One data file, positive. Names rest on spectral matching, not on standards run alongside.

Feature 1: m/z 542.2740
strong (>30%): 542.274 [C30H40NO8+ (precursor)]
medium (5-30%): 524.264 [C30H38NO7+] 122.096 [C8H12N+] 105.034 [C7H5O+] 58.066 [C3H8N+]
weak (<5%): 506.254 [C30H36NO6+] 402.229 [C23H32NO5+] 384.216 [C23H30NO4+] 333.159 181.102 [C14H13+] 179.086 [C14H11+] 167.085 [C13H11+] 155.085 [C12H11+] 143.086 [C11H11+] 141.069 [C11H9+] 131.086 [C10H11+] 129.070 [C10H9+] 119.086 [C9H11+] 108.081 [C7H10N+] 105.070 [C8H9+] 95.050 [C6H7O+] 91.055 [C7H7+]
C30H40NO8+; most likely C30H39NO8 as [M+H]+. No structure assigned. Energy setting: 27.5.

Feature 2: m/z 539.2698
strong (>30%): 209.153 [C13H21O2+] 121.102 [C9H13+]
medium (5-30%): 192.146 191.143 [C13H19O+] 173.133 [C13H17+] 167.143 [C11H19O+] 163.148 [C12H19+] 153.091 [C9H13O2+] 151.112 [C10H15O+] 133.102 [C10H13+] 115.076 [C6H11O2+] 107.086 [C8H11+] 99.045 [C5H7O2+] 97.029 [C5H5O2+] 95.050 [C6H7O+] 93.070 [C7H9+] 85.029 [C4H5O2+] 83.086 [C6H11+] 83.050 [C5H7O+] 73.029 [C3H5O2+] 69.034 [C4H5O+] 55.055 [C4H7+]
C24H43O13+; most likely C24H42O13 as [M+H]+. No structure assigned. Energy setting: 27.5.

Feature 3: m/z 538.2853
strong (>30%): 209.153 [C13H21O2+] 133.101 [C10H13+] 109.101 [C8H13+]
medium (5-30%): 227.164 [C13H23O3+] 191.143 [C13H19O+] 173.132 [C13H17+] 167.143 [C11H19O+] 153.091 [C9H13O2+] 151.112 [C10H15O+] 149.133 [C11H17+] 145.049 [C6H9O4+] 133.049 [C5H9O4+] 121.101 [C9H13+] 109.065 [C7H9O+] 107.086 [C8H11+] 97.029 [C5H5O2+] 95.050 [C6H7O+] 85.029 [C4H5O2+] 83.050 [C5H7O+] 81.070 [C6H9+] 73.029 [C3H5O2+] 69.034 [C4H5O+]
C24H44NO12+; most likely C24H40O12 as [M+NH4]+. No structure assigned. Energy setting: 27.5.

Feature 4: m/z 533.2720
strong (>30%): 533.271 [C27H42NaO9+ (precursor)]
medium (5-30%): 307.151 [C15H24NaO5+]
weak (<5%): 305.136 [C15H22NaO5+] 294.126 251.126 [C12H20NaO4+] 249.110 [C12H18NaO4+] 163.111 [C11H15O+] 119.086 [C9H11+] 107.086 [C8H11+] 105.070 [C8H9+] 104.107 95.049 [C6H7O+] 93.070 [C7H9+] 91.055 [C7H7+] 85.029 [C4H5O2+] 81.070 [C6H9+] 81.034 [C5H5O+] 79.055 [C6H7+] 69.071 [C5H9+] 67.055 [C5H7+] 57.034 [C3H5O+] 55.055 [C4H7+]
C27H42NaO9+; most likely C27H42O9 as [M+Na]+. No structure assigned. Energy setting: 27.5.

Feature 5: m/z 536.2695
strong (>30%): 536.274 [C24H42NO12+ (precursor)] 207.138 [C13H19O2+] 189.127 [C13H17O+] 161.133 [C12H17+] 137.096 [C9H13O+] 119.086 [C9H11+] 109.101 [C8H13+] 85.029 [C4H5O2+]
medium (5-30%): 299.061 [C9H15O11+] 147.117 [C11H15+] 145.101 [C11H13+] 133.101 [C10H13+] 133.049 [C5H9O4+] 121.101 [C9H13+] 115.039 [C5H7O3+] 107.086 [C8H11+] 105.070 [C8H9+] 97.029 [C5H5O2+] 95.086 [C7H11+] 73.029 [C3H5O2+] 69.034 [C4H5O+] 67.055 [C5H7+]
C24H42NO12+; most likely C24H38O12 as [M+NH4]+. No structure assigned. Energy setting: 27.5.

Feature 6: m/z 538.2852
strong (>30%): 209.153 [C13H21O2+]
medium (5-30%): 167.143 [C11H19O+] 151.112 [C10H15O+] 133.049 [C5H9O4+] 115.039 [C5H7O3+] 109.101 [C8H13+] 107.086 [C8H11+] 97.029 [C5H5O2+] 85.029 [C4H5O2+] 83.086 [C6H11+] 83.050 [C5H7O+] 73.029 [C3H5O2+] 69.034 [C4H5O+] 55.055 [C4H7+]
weak (<5%): 341.196 [C18H29O6+] 191.143 [C13H19O+] 145.050 [C6H9O4+] 133.101 [C10H13+] 127.039 [C6H7O3+] 125.096 61.029 [C2H5O2+] 57.034 [C3H5O+]
C24H44NO12+; most likely C24H40O12 as [M+NH4]+. No structure assigned. Energy setting: 27.5.

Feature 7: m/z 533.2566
strong (>30%): 533.256 [C23H42NaO12+ (precursor)]
medium (5-30%): 445.204 [C19H34NaO10+]
weak (<5%): 446.208 335.094 [C11H20NaO10+] 317.084 287.055 205.101 173.096 159.117 145.101 127.039 121.065 119.086 107.086 105.070 [C8H9+] 95.086 85.029 81.070 69.071 69.034 67.055
C23H42NaO12+; most likely C23H42O12 as [M+Na]+. No structure assigned. Energy setting: 27.5.

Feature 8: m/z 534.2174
strong (>30%): 105.034 [C7H5O+] 85.029 [C4H5O2+] 71.050 [C4H7O+]
medium (5-30%): 209.080 [C11H13O4+] 191.070 [C11H11O3+] 147.065 [C6H11O4+] 129.055 [C6H9O3+] 123.044 [C7H7O2+] 95.050 [C6H7O+] 83.050 [C5H7O+] 69.034 [C4H5O+] 57.034 [C3H5O+]
weak (<5%): 231.086 164.092 127.039 111.044 [C6H7O2+] 97.029 [C5H5O2+] 87.045 79.055 75.044
C23H36NO13+; most likely C23H32O13 as [M+NH4]+. No structure assigned. Energy setting: 27.5.

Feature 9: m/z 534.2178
strong (>30%): 231.086 [C10H15O6+] 191.070 [C11H11O3+] 129.055 [C6H9O3+] 105.034 [C7H5O+] 85.029 [C4H5O2+] 71.050 [C4H7O+] 69.034 [C4H5O+]
medium (5-30%): 353.123 [C17H21O8+] 213.075 [C10H13O5+] 209.081 [C11H13O4+] 206.045 [C10H8NO4+] 195.065 [C10H11O4+] 178.050 [C9H8NO3+] 164.092 [C6H14NO4+] 147.065 [C6H11O4+] 127.039 [C6H7O3+] 123.044 [C7H7O2+] 109.029 [C6H5O2+] 99.044 [C5H7O2+] 97.029 [C5H5O2+] 83.050 [C5H7O+] 57.034 [C3H5O+]
C23H36NO13+; most likely C23H32O13 as [M+NH4]+. No structure assigned. Energy setting: 27.5.

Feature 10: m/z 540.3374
strong (>30%): 540.337 [C25H50NO11+ (precursor)] 408.295 [C20H42NO7+] 246.242 [C14H32NO2+] 228.232 [C14H30NO+] 210.221 [C14H28N+] 85.029 [C4H5O2+] 69.034 [C4H5O+]
medium (5-30%): 378.285 [C19H40NO6+] 288.253 [C16H34NO3+] 252.232 [C16H30NO+] 133.049 [C5H9O4+] 115.039 [C5H7O3+] 109.101 [C8H13+] 97.029 [C5H5O2+] 95.086 [C7H11+] 87.045 [C4H7O2+] 81.070 [C6H9+] 73.029 [C3H5O2+] 69.071 [C5H9+] 67.055 [C5H7+] 57.034 [C3H5O+] 55.055 [C4H7+]
Ion formula probably C25H50NO11+. Energy setting: 27.5.

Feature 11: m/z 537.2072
strong (>30%): 145.049 [C6H9O4+] 133.050 [C5H9O4+] 115.039 [C5H7O3+] 97.029 [C5H5O2+] 85.029 [C4H5O2+] 73.029 [C3H5O2+] 69.034 [C4H5O+]
medium (5-30%): 358.127 [C19H20NO6+] 250.085 241.070 [C11H13O6+] 199.075 [C13H11O2+] 181.065 [C13H9O+] 171.080 [C12H11O+] 163.060 [C6H11O5+] 150.076 [C5H12NO4+] 127.039 [C6H7O3+] 109.029 [C6H5O2+] 105.034 [C7H5O+] 87.044 [C4H7O2+] 61.029 [C2H5O2+] 57.034 [C3H5O+] 55.019 [C3H3O+]
C25H33N2O11+; most likely C25H29NO11 as [M+NH4]+. No structure assigned. Energy setting: 27.5.
Ranked candidates for C25H29NO11 [M+NH4]+: N#CC(OC1OC(COC2OCC(O)C(O)C2O)C(O)C(O)C1O)c1cccc(Oc2ccccc2)c1 (in silico): 18%; other: 82%

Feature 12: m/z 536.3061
strong (>30%): 339.216 [C19H31O5+] 321.206 299.062 [C9H15O11+] 109.065 [C7H9O+] 81.070 [C6H9+]
medium (5-30%): 450.227 [C24H34O8+•] 247.169 [C16H23O2+] 167.056 [C5H11O6+] 149.096 [C10H13O+] 135.080 [C9H11O+] 121.101 [C9H13+] 119.086 [C9H11+] 107.086 [C8H11+] 95.086 [C7H11+] 93.070 [C7H9+] 91.055 [C7H7+] 83.086 [C6H11+] 79.055 [C6H7+] 73.048 69.071 [C5H9+] 67.055 [C5H7+] 55.055 [C4H7+]
C25H46NO11+; most likely C25H42O11 as [M+NH4]+. No structure assigned. Energy setting: 27.5.

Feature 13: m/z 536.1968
strong (>30%): 177.054 [C10H9O3+] 145.028 [C9H5O2+]
medium (5-30%): 358.237 149.060 [C9H9O2+] 117.034 [C8H5O+]
weak (<5%): 339.108 299.061 89.039 [C7H5+] 85.029 [C4H5O2+]
Neutral formula C22H30O14 ([M+NH4]+); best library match Arillatose B, SMILES COc1cc(C=CC(=O)OCC2OC(OC3(CO)OC(CO)C(O)C3O)C(O)C(O)C2O)ccc1O. Isomers are not excluded. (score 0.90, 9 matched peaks). Energy setting: 27.5.

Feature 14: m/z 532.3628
strong (>30%): 514.353 [C31H48NO5+] 222.149 [C13H20NO2+] 136.076 [C8H10NO+] 124.076 [C7H10NO+]
medium (5-30%): 532.368 [C31H50NO6+ (precursor)] 204.138 [C13H18NO+] 194.154 [C12H20NO+] 176.143 [C12H18N+] 140.071 [C7H10NO2+] 122.060 [C7H8NO+] 107.086 [C8H11+] 98.097 [C6H12N+] 97.065 [C6H9O+] 93.070 [C7H9+] 91.055 [C7H7+] 81.071 [C6H9+] 79.055 [C6H7+] 71.050 [C4H7O+] 70.066 [C4H8N+] 69.071 [C5H9+] 67.055 [C5H7+] 55.019 [C3H3O+]
Ion formula probably C31H50NO6+. Energy setting: 27.5.

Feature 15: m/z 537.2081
strong (>30%): 358.128 [C19H20NO6+] 133.050 [C5H9O4+] 115.039 [C5H7O3+] 97.029 [C5H5O2+] 87.045 [C4H7O2+] 85.029 [C4H5O2+] 69.034 [C4H5O+]
medium (5-30%): 340.118 [C19H18NO5+] 300.061 299.060 [C9H15O11+] 250.086 [C16H12NO2+] 226.086 [C14H12NO2+] 150.076 [C5H12NO4+] 145.050 [C6H9O4+] 132.044 [C8H6NO+] 127.039 [C6H7O3+] 109.101 [C8H13+] 105.034 [C7H5O+] 91.058 59.050 [C3H7O+] 57.034 [C3H5O+]
weak (<5%): 157.052
C25H33N2O11+; most likely C25H29NO11 as [M+NH4]+. No structure assigned. Energy setting: 27.5.
Ranked candidates for C25H29NO11 [M+NH4]+: N#CC(OC1OC(COC2OCC(O)C(O)C2O)C(O)C(O)C1O)c1cccc(Oc2ccccc2)c1 (in silico): 18%; other: 82%

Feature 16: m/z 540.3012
strong (>30%): 408.295 [C20H42NO7+] 246.242 [C14H32NO2+] 228.232 [C14H30NO+] 211.169 [C13H23O2+] 210.221 [C14H28N+] 193.158 [C13H21O+] 175.148 [C13H19+] 97.029 [C5H5O2+] 85.029 [C4H5O2+] 69.034 [C4H5O+]
medium (5-30%): 135.117 [C10H15+] 133.101 [C10H13+] 133.049 [C5H9O4+] 115.039 [C5H7O3+] 109.101 [C8H13+] 95.086 [C7H11+] 87.045 [C4H7O2+] 81.071 [C6H9+] 73.029 [C3H5O2+] 69.071 [C5H9+] 67.055 [C5H7+] 57.034 [C3H5O+]
Ion formula C24H46NO12+; adduct and structure open. Energy setting: 27.5.

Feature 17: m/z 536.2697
strong (>30%): 235.169 [C15H23O2+] 217.158 [C15H21O+] 145.101 [C11H13+] 143.106 [C8H15O2+] 127.075 [C7H11O2+] 119.086 [C9H11+] 109.101 [C8H13+] 107.086 [C8H11+] 105.070 [C8H9+] 95.050 [C6H7O+] 93.070 [C7H9+] 85.029 [C4H5O2+] 81.070 [C6H9+] 71.050 [C4H7O+]
medium (5-30%): 299.061 [C9H15O11+] 149.096 [C10H13O+] 147.117 [C11H15+] 133.101 [C10H13+] 131.086 [C10H11+] 121.101 [C9H13+] 99.081 [C6H11O+] 69.034 [C4H5O+]
C24H42NO12+; most likely C24H38O12 as [M+NH4]+. No structure assigned. Energy setting: 27.5.

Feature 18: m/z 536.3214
strong (>30%): 536.321 [C29H46NO8+ (precursor)]
medium (5-30%): 518.311 [C29H44NO7+] 434.253 [C24H36NO6+] 416.243 [C24H34NO5+] 398.232 [C21H34O7+•] 108.081 [C7H10N+] 58.066 [C3H8N+]
weak (<5%): 366.206 179.085 [C14H11+] 167.085 [C13H11+] 155.085 [C12H11+] 154.122 [C9H16NO+] 131.085 [C10H11+] 129.070 [C10H9+] 124.112 [C8H14N+] 122.096 [C8H12N+] 107.049 [C7H7O+] 91.055 [C7H7+] 86.097 [C5H12N+] 72.082 [C4H10N+] 57.071 [C4H9+] 56.050 [C3H6N+]
Ion formula probably C29H46NO8+. Energy setting: 27.5.

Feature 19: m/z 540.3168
strong (>30%): 540.316 [C28H46NO9+ (precursor)]
medium (5-30%): 522.305 [C28H44NO8+] 420.238 [C23H34NO6+] 108.081 [C7H10N+] 58.066 [C3H8N+]
weak (<5%): 490.279 [C27H40NO7+] 438.250 [C23H36NO7+] 388.212 143.086 [C11H11+] 131.086 [C10H11+] 123.044 [C7H7O2+] 122.097 [C8H12N+] 117.070 [C9H9+] 109.029 [C6H5O2+] 105.070 [C8H9+] 95.050 [C6H7O+] 91.055 [C7H7+] 85.029 [C4H5O2+] 69.922 67.055 [C5H7+] 57.071 [C4H9+] 56.050 [C3H6N+]
Ion formula probably C28H46NO9+. Energy setting: 27.5.

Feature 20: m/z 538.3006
strong (>30%): 538.300 [C28H44NO9+ (precursor)] 376.247 [C22H34NO4+] 358.237 [C22H32NO3+]
medium (5-30%): 340.227 [C22H30NO2+] 243.101 [C15H15O3+] 58.065 [C3H8N+]
weak (<5%): 377.252 173.132 124.112 98.097 72.081
Ion formula probably C28H44NO9+. Energy setting: 27.5.

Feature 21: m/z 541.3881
strong (>30%): 541.389 [C34H53O5+ (precursor)] 147.117 [C11H15+] 119.086 [C9H11+] 107.086 [C8H11+] 105.070 [C8H9+] 95.086 [C7H11+] 93.070 [C7H9+] 91.055 [C7H7+] 81.070 [C6H9+] 79.055 [C6H7+] 67.055 [C5H7+]
medium (5-30%): 311.294 [C20H39O2+] 256.263 207.138 [C13H19O2+] 171.117 [C13H15+] 145.101 [C11H13+] 131.086 [C10H11+] 129.070 [C10H9+] 121.101 [C9H13+] 95.050 [C6H7O+] 69.071 [C5H9+] 55.055 [C4H7+]
Ion formula C34H53O5+; adduct and structure open. Energy setting: 27.5.

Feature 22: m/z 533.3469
strong (>30%): 533.345 [C31H49O7+ (precursor)] 515.337 [C31H47O6+] 227.127 [C12H19O4+] 145.101 [C11H13+] 135.117 [C10H15+] 133.101 [C10H13+] 131.085 [C10H11+] 125.096 [C8H13O+] 121.101 [C9H13+] 119.086 [C9H11+] 109.101 [C8H13+] 107.086 [C8H11+] 105.070 [C8H9+] 97.102 [C7H13+] 95.086 [C7H11+] 93.070 [C7H9+] 91.055 [C7H7+] 83.086 [C6H11+] 81.070 [C6H9+] 79.055 [C6H7+] 67.055 [C5H7+] 55.055 [C4H7+]
Ion formula probably C31H49O7+. Energy setting: 27.5.

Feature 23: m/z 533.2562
strong (>30%): 533.256 [C23H42NaO12+ (precursor)] 445.204 [C19H34NaO10+]
weak (<5%): 446.205 401.213 335.094 [C11H20NaO10+] 317.084 313.162 [C14H26NaO6+] 287.055 275.073 127.038 73.029
C23H42NaO12+; most likely C23H42O12 as [M+Na]+. No structure assigned. Energy setting: 27.5.

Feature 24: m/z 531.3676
strong (>30%): 513.357 [C32H49O5+] 307.227 [C19H31O3+] 147.117 [C11H15+] 107.086 [C8H11+] 105.070 [C8H9+] 95.086 [C7H11+] 93.070 [C7H9+] 91.055 [C7H7+] 81.070 [C6H9+] 79.055 [C6H7+] 67.055 [C5H7+]
medium (5-30%): 531.372 [C32H51O6+ (precursor)] 281.174 [C16H25O4+] 171.117 [C13H15+] 135.117 [C10H15+] 133.101 [C10H13+] 121.101 [C9H13+] 119.086 [C9H11+] 109.101 [C8H13+] 95.050 [C6H7O+] 69.071 [C5H9+] 55.055 [C4H7+]
Ion formula C32H51O6+; adduct and structure open. Energy setting: 27.5.

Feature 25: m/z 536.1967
strong (>30%): 177.054 [C10H9O3+] 145.028 [C9H5O2+]
medium (5-30%): 358.237 117.034 [C8H5O+] 89.039 [C7H5+]
weak (<5%): 339.106 299.062 195.065 149.059 [C9H9O2+] 85.029 [C4H5O2+]
Arillatose B, C22H30O14, [M+NH4]+, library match (level 2). SMILES COc1cc(C=CC(=O)OCC2OC(OC3(CO)OC(CO)C(O)C3O)C(O)C(O)C2O)ccc1O Isomers are not excluded. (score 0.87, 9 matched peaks). Energy setting: 27.5.

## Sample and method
Organism listed for the study: Aconitum carmichaelii
Instrument: Q Exactive
Project: Reference metabolome of Aconitum carmichaelii, several tissues, redundant spectra removed
